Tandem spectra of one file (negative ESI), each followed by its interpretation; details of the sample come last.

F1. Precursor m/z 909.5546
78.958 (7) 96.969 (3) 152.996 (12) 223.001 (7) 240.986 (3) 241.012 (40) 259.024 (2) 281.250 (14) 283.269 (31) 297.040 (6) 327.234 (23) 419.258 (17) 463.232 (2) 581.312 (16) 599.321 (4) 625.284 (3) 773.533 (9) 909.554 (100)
[M-H]- of PI 40:6, C49H83O13P; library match, given at the level the spectrum supports. Retention time: 9.0 min. Energy setting: 25.
Assigned peaks: 78.958 O3P-; 152.996 C3H6O5P-; 223.001 C6H8O7P-; 241.012 C6H10O8P-; 297.040 C9H14O9P-; 327.234 C22H31O2-; 419.258 C21H40O6P-; 463.232 C18H40O11P-; 581.312 C27H50O11P-; 909.554 precursor

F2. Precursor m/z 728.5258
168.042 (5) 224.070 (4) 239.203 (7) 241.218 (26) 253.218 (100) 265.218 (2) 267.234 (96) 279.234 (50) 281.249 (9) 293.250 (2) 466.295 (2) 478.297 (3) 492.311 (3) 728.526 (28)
C40H75NO8P-; most likely C40H76NO8P as [M-H]-. No structure assigned. (p = 1.00). Retention time: 9.0 min. Energy setting: 25.
Assigned peaks: 239.203 C15H27O2-; 241.218 C15H29O2-; 253.218 C16H29O2-; 267.234 C17H31O2-; 279.234 C18H31O2-; 281.249 C18H33O2-; 728.526 precursor

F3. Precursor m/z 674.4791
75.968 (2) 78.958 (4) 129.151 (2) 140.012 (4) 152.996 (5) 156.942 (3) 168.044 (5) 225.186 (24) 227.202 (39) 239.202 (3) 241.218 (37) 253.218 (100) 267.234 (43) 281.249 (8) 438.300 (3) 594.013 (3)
Level 3: PE 31:1 | C36H70NO8P | [M-H]-. Retention time: 9.1 min. Energy setting: 25.
Assigned peaks: 140.012 C2H7NO4P-; 152.996 C3H6O5P-; 168.044 C4H11NO4P-; 225.186 C14H25O2-; 227.202 C14H27O2-; 241.218 C15H29O2-; 253.218 C16H29O2-; 267.234 C17H31O2-; 281.249 C18H33O2-

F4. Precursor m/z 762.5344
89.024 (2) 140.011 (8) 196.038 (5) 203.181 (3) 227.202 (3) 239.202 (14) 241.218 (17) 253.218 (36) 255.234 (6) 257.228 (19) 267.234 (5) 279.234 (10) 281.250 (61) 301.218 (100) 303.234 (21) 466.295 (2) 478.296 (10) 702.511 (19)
Level 3: PC 31:1 | C39H76NO8P | [M+HCOO]-. Retention time: 9.0 min. Energy setting: 25.
Assigned peaks: 140.011 C2H7NO4P-; 196.038 C5H11NO5P-; 239.202 C15H27O2-; 241.218 C15H29O2-; 253.218 C16H29O2-; 255.234 C16H31O2-; 257.228 C19H29-; 267.234 C17H31O2-; 279.234 C18H31O2-; 281.250 C18H33O2-; 301.218 C20H29O2-; 303.234 C20H31O2-; 478.296 C23H45NO7P-; 702.511 C38H73NO8P- loss of C2H4O2

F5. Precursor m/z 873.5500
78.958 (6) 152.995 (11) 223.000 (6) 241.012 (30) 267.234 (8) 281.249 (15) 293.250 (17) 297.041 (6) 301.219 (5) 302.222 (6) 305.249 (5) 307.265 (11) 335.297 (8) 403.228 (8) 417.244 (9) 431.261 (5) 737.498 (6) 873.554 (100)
phosphatidylinositol; PI 37:3; C46H83O13P; [M-H]-. Retention time: 9.0 min. Energy setting: 25.
Assigned peaks: 241.012 C6H10O8P-; 267.234 C17H31O2-; 281.249 C18H33O2-; 293.250 C19H33O2-; 297.041 C16H9O6-; 301.219 C20H29O2-; 305.249 C20H33O2-; 307.265 C20H35O2-; 335.297 C22H39O2-; 403.228 C20H36O6P-; 431.261 C29H35O3-; 737.498 C38H74O11P- loss of C8H8O2; 873.554 precursor

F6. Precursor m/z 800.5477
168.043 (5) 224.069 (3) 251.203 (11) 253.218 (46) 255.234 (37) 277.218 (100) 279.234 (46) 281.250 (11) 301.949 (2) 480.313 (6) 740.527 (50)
[M+HCOO]- of PC 34:3, C42H78NO8P (rule-based lipid annotation). Only the total of carbons and double bonds is known. Retention time: 9.0 min. Energy setting: 25.
Assigned peaks: 168.043 C4H11NO4P-; 251.203 C16H27O2-; 253.218 C16H29O2-; 255.234 C16H31O2-; 277.218 C18H29O2-; 279.234 C18H31O2-; 281.250 C18H33O2-; 740.527 C41H75NO8P- loss of C2H4O2

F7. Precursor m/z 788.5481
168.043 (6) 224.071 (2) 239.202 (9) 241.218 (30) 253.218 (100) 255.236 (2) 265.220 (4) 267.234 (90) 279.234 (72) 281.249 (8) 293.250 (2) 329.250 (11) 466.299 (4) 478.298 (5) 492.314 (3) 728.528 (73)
Fragments are those of a phosphatidylcholine. Mass fits PC 33:2, C41H78NO8P, as [M+HCOO]-. Retention time: 9.0 min. Energy setting: 25.
Assigned peaks: 168.043 C4H11NO4P-; 239.202 C15H27O2-; 241.218 C15H29O2-; 253.218 C16H29O2-; 267.234 C17H31O2-; 279.234 C18H31O2-; 281.249 C18H33O2-; 329.250 C22H33O2-; 728.528 C40H75NO8P- loss of C2H4O2

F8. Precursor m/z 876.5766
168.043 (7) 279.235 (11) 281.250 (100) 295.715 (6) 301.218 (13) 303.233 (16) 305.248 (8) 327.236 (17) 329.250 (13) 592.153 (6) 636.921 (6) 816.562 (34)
PC 40:7, C48H82NO8P, [M+HCOO]-; phosphatidylcholine by its class-specific fragments. Retention time: 9.1 min. Energy setting: 25.
Assigned peaks: 168.043 C4H11NO4P-; 279.235 C18H31O2-; 281.250 C18H33O2-; 301.218 C20H29O2-; 303.233 C20H31O2-; 329.250 C22H33O2-

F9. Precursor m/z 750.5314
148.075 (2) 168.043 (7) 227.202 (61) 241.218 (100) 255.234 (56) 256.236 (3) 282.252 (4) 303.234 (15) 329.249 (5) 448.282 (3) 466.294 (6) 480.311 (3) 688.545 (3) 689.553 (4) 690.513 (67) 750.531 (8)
Level 3: PC 30:0 | C38H76NO8P | [M+HCOO]-. Retention time: 9.0 min. Energy setting: 25.
Assigned peaks: 227.202 C14H27O2-; 241.218 C15H29O2-; 255.234 C16H31O2-; 303.234 C20H31O2-; 329.249 C22H33O2-; 750.531 precursor

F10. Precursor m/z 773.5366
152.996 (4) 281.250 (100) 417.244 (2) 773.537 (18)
C42H78O10P-; most likely C42H79O10P as [M-H]-. No structure assigned. (p = 0.93). Retention time: 9.0 min. Energy setting: 25.
Assigned peaks: 152.996 C3H6O5P-; 281.250 C18H33O2-; 773.537 precursor

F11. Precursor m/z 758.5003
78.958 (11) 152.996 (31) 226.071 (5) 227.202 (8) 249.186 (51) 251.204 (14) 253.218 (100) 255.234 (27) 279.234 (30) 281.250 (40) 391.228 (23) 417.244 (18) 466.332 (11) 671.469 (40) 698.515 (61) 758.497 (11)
phosphatidylserine; PS 34:2; C40H74NO10P; [M-H]-. Retention time: 9.0 min. Energy setting: 25.
Assigned peaks: 152.996 C3H6O5P-; 227.202 C14H27O2-; 249.186 C16H25O2-; 253.218 C16H29O2-; 255.234 C16H31O2-; 279.234 C18H31O2-; 281.250 C18H33O2-; 391.228 C26H31O3-; 466.332 C23H49NO6P-; 671.469 C37H68O8P- loss of C3H5NO2; 758.497 precursor

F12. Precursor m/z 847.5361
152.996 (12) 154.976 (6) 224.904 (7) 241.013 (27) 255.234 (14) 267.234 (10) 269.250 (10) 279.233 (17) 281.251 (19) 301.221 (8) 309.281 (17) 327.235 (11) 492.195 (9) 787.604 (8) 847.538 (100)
Fragments are those of a phosphatidylinositol. Mass fits PI 17:0_18:2, C44H81O13P, as [M-H]-. Retention time: 9.1 min. Energy setting: 25.
Assigned peaks: 152.996 C3H6O5P-; 154.976 C2H4O6P-; 241.013 C6H10O8P-; 255.234 C16H31O2-; 267.234 C17H31O2-; 269.250 C17H33O2-; 309.281 C20H37O2-; 847.538 precursor

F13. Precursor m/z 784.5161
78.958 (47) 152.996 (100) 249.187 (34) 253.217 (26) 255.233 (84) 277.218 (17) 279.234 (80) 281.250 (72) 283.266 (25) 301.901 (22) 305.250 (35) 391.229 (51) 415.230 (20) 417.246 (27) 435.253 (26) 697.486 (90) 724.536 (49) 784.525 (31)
PS 36:3, C42H76NO10P, [M-H]-; phosphatidylserine by its class-specific fragments. Retention time: 9.1 min. Energy setting: 25.
Assigned peaks: 78.958 O3P-; 152.996 C3H6O5P-; 249.187 C16H25O2-; 253.217 C16H29O2-; 255.233 C16H31O2-; 277.218 C18H29O2-; 279.234 C18H31O2-; 281.250 C18H33O2-; 305.250 C20H33O2-; 391.229 C26H31O3-; 415.230 C28H31O3-; 417.246 C28H33O3-; 435.253 C21H40O7P-; 784.525 precursor

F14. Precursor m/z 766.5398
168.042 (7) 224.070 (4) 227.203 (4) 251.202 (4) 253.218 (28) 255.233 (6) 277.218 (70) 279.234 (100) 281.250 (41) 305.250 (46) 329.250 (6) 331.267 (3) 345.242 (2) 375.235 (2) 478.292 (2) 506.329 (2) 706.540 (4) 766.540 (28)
Ion formula C43H77NO8P-; adduct and structure open. (p = 0.97). Retention time: 9.0 min. Energy setting: 25.
Assigned peaks: 227.203 C14H27O2-; 253.218 C16H29O2-; 255.233 C16H31O2-; 277.218 C18H29O2-; 279.234 C18H31O2-; 281.250 C18H33O2-; 305.250 C20H33O2-; 329.250 C22H33O2-; 766.540 precursor

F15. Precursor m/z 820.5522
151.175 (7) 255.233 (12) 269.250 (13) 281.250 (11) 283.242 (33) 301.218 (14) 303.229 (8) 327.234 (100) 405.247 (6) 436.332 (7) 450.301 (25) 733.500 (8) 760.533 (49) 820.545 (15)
Ion formula C46H79NO9P-; adduct and structure open. (p = 0.98). Retention time: 9.0 min. Energy setting: 25.
Assigned peaks: 255.233 C16H31O2-; 269.250 C17H33O2-; 281.250 C18H33O2-; 301.218 C20H29O2-; 327.234 C22H31O2-; 450.301 C22H45NO6P-; 820.545 precursor

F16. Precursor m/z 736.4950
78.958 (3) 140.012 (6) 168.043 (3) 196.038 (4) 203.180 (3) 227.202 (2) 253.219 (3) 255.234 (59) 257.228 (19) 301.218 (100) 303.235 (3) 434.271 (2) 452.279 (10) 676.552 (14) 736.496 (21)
phosphatidylethanolamine; PE 16:0_20:5; C41H72NO8P; [M-H]-. Retention time: 9.0 min. Energy setting: 25.
Assigned peaks: 140.012 C2H7NO4P-; 255.234 C16H31O2-; 257.228 C19H29-; 301.218 C20H29O2-; 452.279 C21H43NO7P-; 736.496 precursor

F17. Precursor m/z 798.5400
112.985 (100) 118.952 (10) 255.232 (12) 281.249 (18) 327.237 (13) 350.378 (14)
Unknown. Retention time: 9.0 min. Energy setting: 25.

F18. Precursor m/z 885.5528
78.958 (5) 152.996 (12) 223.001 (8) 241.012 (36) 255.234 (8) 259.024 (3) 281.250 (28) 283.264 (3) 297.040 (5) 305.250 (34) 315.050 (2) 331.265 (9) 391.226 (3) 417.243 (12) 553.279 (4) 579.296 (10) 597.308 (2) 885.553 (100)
[M-H]- of PI 18:1_20:3, C47H83O13P (rule-based lipid annotation). Retention time: 9.1 min. Energy setting: 25.
Assigned peaks: 152.996 C3H6O5P-; 223.001 C6H8O7P-; 241.012 C6H10O8P-; 255.234 C16H31O2-; 259.024 C6H12O9P-; 281.250 C18H33O2-; 283.264 C18H35O2-; 297.040 C9H14O9P-; 305.250 C20H33O2-; 315.050 C9H16O10P-; 331.265 C22H35O2-; 391.226 C19H36O6P-; 417.243 C21H38O6P-; 553.279 C25H46O11P-; 579.296 C27H48O11P-; 597.308 C27H50O12P-; 885.553 precursor

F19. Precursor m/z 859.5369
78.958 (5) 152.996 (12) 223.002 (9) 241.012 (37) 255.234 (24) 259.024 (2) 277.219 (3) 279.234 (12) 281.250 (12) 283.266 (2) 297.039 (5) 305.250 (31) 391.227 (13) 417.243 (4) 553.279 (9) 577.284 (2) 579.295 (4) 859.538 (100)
Fragments are those of a phosphatidylinositol. Mass fits PI 36:3, C45H81O13P, as [M-H]-. Retention time: 9.0 min. Energy setting: 25.
Assigned peaks: 78.958 O3P-; 152.996 C3H6O5P-; 223.002 C6H8O7P-; 241.012 C6H10O8P-; 255.234 C16H31O2-; 259.024 C6H12O9P-; 277.219 C18H29O2-; 279.234 C18H31O2-; 281.250 C18H33O2-; 297.039 C9H14O9P-; 305.250 C20H33O2-; 391.227 C19H36O6P-; 417.243 C21H38O6P-; 553.279 C25H46O11P-; 579.295 C27H48O11P-; 859.538 precursor

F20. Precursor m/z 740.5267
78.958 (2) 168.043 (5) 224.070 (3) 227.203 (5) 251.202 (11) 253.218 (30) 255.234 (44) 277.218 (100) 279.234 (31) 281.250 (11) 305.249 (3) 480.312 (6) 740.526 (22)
Ion formula C41H75NO8P-; adduct and structure open. Class: Glycerophospholipids. (p = 1.00). Retention time: 9.0 min. Energy setting: 25.
Assigned peaks: 168.043 C4H11NO4P-; 227.203 C14H27O2-; 251.202 C16H27O2-; 253.218 C16H29O2-; 255.234 C16H31O2-; 277.218 C18H29O2-; 279.234 C18H31O2-; 281.250 C18H33O2-; 480.312 C23H47NO7P-; 740.526 precursor

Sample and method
Source: Homo sapiens
MS platform: ABI Sciex 6600 TripleTOF
Study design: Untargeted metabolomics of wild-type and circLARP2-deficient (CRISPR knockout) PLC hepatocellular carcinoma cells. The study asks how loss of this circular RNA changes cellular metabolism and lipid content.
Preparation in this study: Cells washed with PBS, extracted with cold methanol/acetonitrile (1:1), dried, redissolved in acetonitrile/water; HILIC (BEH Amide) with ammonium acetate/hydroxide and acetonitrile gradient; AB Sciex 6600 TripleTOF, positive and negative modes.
Material: Cultured cells
Genotype: circLARP2 knockout
Strain: PLC/PRF/5 (PLC) hepatocellular carcinoma cell line
Sample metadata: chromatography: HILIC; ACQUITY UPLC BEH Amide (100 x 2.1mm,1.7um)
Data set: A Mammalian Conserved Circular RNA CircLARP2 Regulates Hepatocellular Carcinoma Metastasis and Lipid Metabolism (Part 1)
